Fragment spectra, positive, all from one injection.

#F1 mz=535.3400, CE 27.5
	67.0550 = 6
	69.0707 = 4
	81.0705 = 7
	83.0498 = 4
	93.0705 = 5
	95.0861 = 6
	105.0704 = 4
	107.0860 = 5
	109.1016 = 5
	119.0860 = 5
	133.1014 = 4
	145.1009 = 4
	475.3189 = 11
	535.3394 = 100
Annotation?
Ion C32H48NaO5+, likely [M+Na]+ of C32H48O5; structure open.

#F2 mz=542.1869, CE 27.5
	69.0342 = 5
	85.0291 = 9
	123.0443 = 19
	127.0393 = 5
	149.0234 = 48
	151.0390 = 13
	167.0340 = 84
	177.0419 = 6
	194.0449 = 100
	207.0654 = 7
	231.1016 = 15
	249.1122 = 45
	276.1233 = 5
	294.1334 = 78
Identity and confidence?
Composition C24H32NO13+; not identified further.

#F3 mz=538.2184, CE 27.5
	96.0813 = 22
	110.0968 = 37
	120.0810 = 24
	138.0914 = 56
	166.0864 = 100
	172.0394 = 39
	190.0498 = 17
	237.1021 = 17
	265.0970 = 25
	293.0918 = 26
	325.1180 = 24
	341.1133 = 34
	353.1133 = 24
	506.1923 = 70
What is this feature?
Fragment formulas: 506.1923 C27H28N3O7+, 166.0864 C9H12NO2+, 138.0914 C8H12NO+. Ion C28H32N3O8+, likely [M+H]+ of C28H31N3O8; structure open.

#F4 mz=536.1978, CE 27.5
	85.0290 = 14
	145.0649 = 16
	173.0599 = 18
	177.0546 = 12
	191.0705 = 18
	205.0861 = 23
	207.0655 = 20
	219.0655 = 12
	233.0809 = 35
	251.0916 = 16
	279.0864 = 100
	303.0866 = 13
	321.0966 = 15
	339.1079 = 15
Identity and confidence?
Main product ions: 279.0864 C14H15O6+, 233.0809 C13H13O4+. Ion C22H34NO14+, likely [M+NH4]+ of C22H30O14; structure open.

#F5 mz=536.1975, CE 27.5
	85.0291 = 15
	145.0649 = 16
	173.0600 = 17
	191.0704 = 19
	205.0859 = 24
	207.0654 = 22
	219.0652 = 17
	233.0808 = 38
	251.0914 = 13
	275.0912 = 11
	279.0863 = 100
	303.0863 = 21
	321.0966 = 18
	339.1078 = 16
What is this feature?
Ion C22H34NO14+, likely [M+NH4]+ of C22H30O14; structure open.

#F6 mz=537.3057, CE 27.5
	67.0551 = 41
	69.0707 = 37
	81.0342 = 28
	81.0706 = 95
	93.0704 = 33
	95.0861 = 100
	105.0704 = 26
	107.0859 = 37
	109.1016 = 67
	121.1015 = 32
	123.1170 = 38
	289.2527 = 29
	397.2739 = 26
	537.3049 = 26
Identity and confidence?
Composition C29H45O9+; not identified further.

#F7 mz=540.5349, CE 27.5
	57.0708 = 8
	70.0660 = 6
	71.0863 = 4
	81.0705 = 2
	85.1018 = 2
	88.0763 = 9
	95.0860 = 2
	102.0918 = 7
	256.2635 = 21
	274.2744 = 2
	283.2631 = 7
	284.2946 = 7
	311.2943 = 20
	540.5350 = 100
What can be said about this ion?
Composition C34H70NO3+; not identified further. Class: Fatty Acyls.

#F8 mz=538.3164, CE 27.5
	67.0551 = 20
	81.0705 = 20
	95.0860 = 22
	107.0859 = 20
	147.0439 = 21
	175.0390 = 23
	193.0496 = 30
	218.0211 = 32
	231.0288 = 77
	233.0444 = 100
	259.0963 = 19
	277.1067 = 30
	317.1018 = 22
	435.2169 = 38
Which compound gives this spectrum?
Ion C32H44NO6+, likely [M+NH4]+ of C32H40O6; structure open.

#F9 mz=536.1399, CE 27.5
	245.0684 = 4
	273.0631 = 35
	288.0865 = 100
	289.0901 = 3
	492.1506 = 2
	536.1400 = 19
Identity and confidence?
Composition C24H26NO13+; not identified further.

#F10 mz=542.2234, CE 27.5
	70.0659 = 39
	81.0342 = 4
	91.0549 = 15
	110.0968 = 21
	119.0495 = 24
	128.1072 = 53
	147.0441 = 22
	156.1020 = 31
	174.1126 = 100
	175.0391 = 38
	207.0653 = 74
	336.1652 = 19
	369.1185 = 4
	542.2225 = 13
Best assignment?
Peaks explained: 207.0653 C11H11O4+, 174.1126 C8H16NO3+. Ion C25H36NO12+, likely [M+H]+ of C25H35NO12; structure open.

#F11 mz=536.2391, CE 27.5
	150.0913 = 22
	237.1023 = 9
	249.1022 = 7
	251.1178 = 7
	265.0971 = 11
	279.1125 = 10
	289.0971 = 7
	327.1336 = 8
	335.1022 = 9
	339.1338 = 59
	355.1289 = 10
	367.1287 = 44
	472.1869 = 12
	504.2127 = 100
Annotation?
Ion C29H34N3O7+, likely [M+H]+ of C29H33N3O7; structure open.

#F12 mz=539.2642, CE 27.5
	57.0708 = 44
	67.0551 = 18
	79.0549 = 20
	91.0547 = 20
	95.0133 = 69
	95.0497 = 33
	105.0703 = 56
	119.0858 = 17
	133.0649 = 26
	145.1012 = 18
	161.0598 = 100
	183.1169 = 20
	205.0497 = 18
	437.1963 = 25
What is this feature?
Assigned ions: 161.0598 C10H9O2+, 105.0703 C8H9+, 95.0133 C5H3O2+. Ion C31H39O8+, likely [M+H]+ of C31H38O8; structure open.

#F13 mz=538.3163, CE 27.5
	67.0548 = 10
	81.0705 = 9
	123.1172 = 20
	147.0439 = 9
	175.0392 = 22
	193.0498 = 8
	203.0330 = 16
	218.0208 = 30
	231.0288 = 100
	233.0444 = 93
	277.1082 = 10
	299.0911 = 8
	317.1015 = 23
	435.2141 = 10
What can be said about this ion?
Ion C32H44NO6+, likely [M+NH4]+ of C32H40O6; structure open.

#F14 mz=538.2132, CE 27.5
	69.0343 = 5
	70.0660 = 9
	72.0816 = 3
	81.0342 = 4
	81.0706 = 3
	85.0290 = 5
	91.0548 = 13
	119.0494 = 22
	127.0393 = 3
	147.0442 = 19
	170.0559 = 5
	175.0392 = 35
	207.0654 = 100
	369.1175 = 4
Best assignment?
Peaks explained: 207.0654 C11H11O4+, 175.0392 C10H7O3+, 147.0442 C9H7O2+, 119.0494 C8H7O+, 91.0548 C7H7+, 69.0343 C4H5O+. Ion C22H36NO14+, likely [M+NH4]+ of C22H32O14; structure open.
Possible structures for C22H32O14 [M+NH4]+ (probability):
COc1cc(C=CC(=O)OCC2OC(OCC(O)C(O)C(O)CO)C(O)C(O)C2O)cc(OC)c1O (in silico) 0.19
something else 0.81

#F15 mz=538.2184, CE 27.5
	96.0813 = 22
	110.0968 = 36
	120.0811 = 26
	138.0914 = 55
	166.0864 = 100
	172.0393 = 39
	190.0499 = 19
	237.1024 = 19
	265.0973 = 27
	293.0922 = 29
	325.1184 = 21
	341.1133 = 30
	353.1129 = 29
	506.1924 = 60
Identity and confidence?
Ion C28H32N3O8+, likely [M+H]+ of C28H31N3O8; structure open.

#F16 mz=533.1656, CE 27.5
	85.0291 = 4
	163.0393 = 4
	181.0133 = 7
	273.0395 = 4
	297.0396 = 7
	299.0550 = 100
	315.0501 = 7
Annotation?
Ion C26H29O12+, likely [M+H]+ of C26H28O12; structure open.

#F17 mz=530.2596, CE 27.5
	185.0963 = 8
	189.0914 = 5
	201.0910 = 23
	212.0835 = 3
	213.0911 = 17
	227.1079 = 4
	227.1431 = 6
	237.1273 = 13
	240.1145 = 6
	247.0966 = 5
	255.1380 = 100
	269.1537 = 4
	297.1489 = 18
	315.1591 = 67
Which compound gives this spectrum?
Ion C25H40NO11+, likely [M+NH4]+ of C25H36O11; structure open.

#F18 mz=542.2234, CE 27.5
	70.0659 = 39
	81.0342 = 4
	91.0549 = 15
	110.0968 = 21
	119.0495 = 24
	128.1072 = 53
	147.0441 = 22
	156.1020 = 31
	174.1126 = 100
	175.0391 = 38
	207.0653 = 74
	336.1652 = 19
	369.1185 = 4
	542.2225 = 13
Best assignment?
Ion C25H36NO12+, likely [M+H]+ of C25H35NO12; structure open.

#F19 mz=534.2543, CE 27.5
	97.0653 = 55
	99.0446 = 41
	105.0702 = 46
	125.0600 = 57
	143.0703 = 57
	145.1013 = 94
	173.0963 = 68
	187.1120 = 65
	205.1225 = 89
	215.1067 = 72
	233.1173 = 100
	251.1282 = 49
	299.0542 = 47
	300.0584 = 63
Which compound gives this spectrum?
Ion C24H40NO12+, likely [M+NH4]+ of C24H36O12; structure open.

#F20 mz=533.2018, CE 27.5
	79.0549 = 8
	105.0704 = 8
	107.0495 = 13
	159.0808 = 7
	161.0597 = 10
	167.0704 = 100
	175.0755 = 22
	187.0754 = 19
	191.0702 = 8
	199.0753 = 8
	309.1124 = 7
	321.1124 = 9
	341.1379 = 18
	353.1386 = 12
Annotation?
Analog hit: Dehydrodiconiferyl alcohol 4-O-beta-D-glucopyranoside | COc1cc(C2Oc3c(OC)cc(C=CCO)cc3C2CO)ccc1OC1OC(CO)C(O)C(O)C1O | [M+H-H2O]+ | delta +30.0106 | +CH2O. Ion formula C27H33O11+. The scaffold is a hypothesis.

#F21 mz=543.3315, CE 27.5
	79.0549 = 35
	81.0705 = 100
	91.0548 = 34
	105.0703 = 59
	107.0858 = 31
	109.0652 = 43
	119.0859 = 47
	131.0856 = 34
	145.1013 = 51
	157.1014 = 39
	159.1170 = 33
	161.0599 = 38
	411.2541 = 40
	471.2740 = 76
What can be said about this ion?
Composition C32H47O7+; not identified further.

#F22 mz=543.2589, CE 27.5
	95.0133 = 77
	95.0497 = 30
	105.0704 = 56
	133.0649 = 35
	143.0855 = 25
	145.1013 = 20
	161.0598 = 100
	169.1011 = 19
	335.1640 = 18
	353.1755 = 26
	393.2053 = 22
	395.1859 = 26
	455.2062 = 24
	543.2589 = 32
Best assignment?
Ion C30H39O9+, likely [M+H]+ of C30H38O9; structure open.

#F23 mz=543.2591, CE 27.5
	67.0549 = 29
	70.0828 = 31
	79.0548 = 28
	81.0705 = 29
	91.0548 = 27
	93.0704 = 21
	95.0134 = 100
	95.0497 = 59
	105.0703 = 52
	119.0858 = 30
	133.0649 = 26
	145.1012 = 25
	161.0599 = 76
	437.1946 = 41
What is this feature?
Ion C30H39O9+, likely [M+H]+ of C30H38O9; structure open.

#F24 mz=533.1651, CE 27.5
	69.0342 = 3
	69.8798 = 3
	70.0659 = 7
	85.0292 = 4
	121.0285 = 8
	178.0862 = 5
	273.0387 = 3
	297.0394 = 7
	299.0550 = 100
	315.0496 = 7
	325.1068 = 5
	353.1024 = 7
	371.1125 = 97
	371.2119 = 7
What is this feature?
Assigned ions: 371.1125 C20H19O7+, 299.0550 C16H11O6+, 121.0285 C7H5O2+. Ion C26H29O12+, likely [M+H]+ of C26H28O12; structure open.

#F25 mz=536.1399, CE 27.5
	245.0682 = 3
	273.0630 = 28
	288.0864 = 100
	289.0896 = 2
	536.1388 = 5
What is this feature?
Composition C24H26NO13+; not identified further.

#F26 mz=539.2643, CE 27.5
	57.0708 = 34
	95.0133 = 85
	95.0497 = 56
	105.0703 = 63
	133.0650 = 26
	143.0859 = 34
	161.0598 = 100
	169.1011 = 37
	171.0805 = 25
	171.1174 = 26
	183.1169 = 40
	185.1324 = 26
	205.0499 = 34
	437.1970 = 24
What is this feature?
Ion C31H39O8+, likely [M+H]+ of C31H38O8; structure open.

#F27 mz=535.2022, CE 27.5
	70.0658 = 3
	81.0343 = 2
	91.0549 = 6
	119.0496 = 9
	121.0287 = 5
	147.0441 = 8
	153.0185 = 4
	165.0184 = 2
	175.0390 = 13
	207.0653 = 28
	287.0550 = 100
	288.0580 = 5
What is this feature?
Main product ions: 287.0550 C15H11O6+, 207.0653 C11H11O4+, 175.0390 C10H7O3+. Best formula C23H34O14 as [M+H]+; not identified further.

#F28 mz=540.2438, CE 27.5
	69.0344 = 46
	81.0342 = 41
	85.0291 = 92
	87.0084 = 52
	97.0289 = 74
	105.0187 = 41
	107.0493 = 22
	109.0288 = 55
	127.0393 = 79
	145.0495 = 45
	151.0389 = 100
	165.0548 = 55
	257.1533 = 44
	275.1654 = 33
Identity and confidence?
Ion C26H38NO11+, likely [M+NH4]+ of C26H34O11; structure open.

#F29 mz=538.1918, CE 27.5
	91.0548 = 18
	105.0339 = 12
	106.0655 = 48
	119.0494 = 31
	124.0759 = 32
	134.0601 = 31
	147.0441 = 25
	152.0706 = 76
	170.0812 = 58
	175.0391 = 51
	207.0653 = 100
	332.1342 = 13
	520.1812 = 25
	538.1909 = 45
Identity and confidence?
Assigned ions: 207.0653 C11H11O4+, 175.0391 C10H7O3+, 170.0812 C8H12NO3+, 152.0706 C8H10NO2+. Composition C25H32NO12+; not identified further.

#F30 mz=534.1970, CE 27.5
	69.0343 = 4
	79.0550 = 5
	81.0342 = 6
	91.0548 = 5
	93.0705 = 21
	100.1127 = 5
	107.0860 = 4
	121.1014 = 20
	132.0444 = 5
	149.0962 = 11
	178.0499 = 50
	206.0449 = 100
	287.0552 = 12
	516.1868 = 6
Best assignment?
Composition C26H32NO11+; not identified further.

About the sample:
Species named by the depositors: Citrus trifoliata
MS platform: Q Exactive
Data set: Reference metabolome of Citrus trifoliata, several tissues, redundant spectra removed
